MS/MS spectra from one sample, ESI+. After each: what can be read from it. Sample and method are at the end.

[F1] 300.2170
195.1386=100 "C12H19O2+"
283.1905=74 "C16H27O4+ (loss of NH3)"
284.1939=18
100.0759=18
196.1422=17
109.1013=15 "C8H13+"
89.0598=13
135.0808=11 "C9H11O+"
95.0855=11 "C7H11+"
283.1761=10
151.1484=9 "C11H19+"
139.0758=9 "C8H11O2+"
282.2797=8
149.1327=7 "C11H17+"
Annotation?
The ion is C16H30NO4+. Eluted at 313 s.

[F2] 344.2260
86.0602=100 "C4H8NO+"
120.0481=80 "C4H10NOS+"
207.1747=49 "C14H23O+"
163.0756=48 "C10H11O2+"
95.0492=35 "C6H7O+"
90.9768=32
149.0601=31 "C9H9O2+"
103.0213=25 "C4H7OS+"
81.0701=22 "C6H9+"
189.1642=21 "C14H21+"
69.0702=21 "C5H9+"
107.0858=19 "C8H11+"
83.0857=18 "C6H11+"
95.0856=17 "C7H11+"
Which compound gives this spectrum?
C18H34NO3S+; most likely C18H33NO3S as [M+H]+. No structure assigned. Eluted at 318 s.

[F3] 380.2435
317.2114=100 "C20H29O3+ (loss of CH5NO2)"
221.1174=45 "C13H17O3+"
235.1331=33 "C14H19O3+"
318.2148=29
299.2010=10 "C20H27O2+ (loss of CH7NO3)"
217.1225=10 "C14H17O2+"
247.1331=9 "C15H19O3+"
236.1366=7
90.9767=6
222.1208=5
229.1225=5
203.1074=4 "C13H15O2+"
300.2047=4
195.1022=4 "C11H15O3+"
Annotation?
C21H34NO5+; most likely C21H30O5 as [M+NH4]+. No structure assigned. Eluted at 289 s.

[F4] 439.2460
180.9899=100
162.9791=15
152.9949=15
235.0367=12
90.9767=12
237.0522=7 "C13H10NaO3+"
158.9641=6
55.0547=5 "C4H7+"
311.1262=5 "C17H20NaO4+"
199.0009=4
134.9846=4
291.0993=3
309.1103=3
255.0629=3
Annotation?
The ion is C25H36NaO5+. Another ion of the same compound would help confirm this. Eluted at 312 s.

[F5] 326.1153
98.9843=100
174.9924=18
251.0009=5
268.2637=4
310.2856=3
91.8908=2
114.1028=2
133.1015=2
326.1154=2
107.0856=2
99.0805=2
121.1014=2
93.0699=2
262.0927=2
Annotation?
No annotation. Eluted at 279 s.

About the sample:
Organism or sample type: Homo sapiens
Mass spectrometer: Q Exactive
Study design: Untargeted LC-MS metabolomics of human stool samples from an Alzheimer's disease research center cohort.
Material: stool
Project: U19 Stanford ADRC Samples
Repository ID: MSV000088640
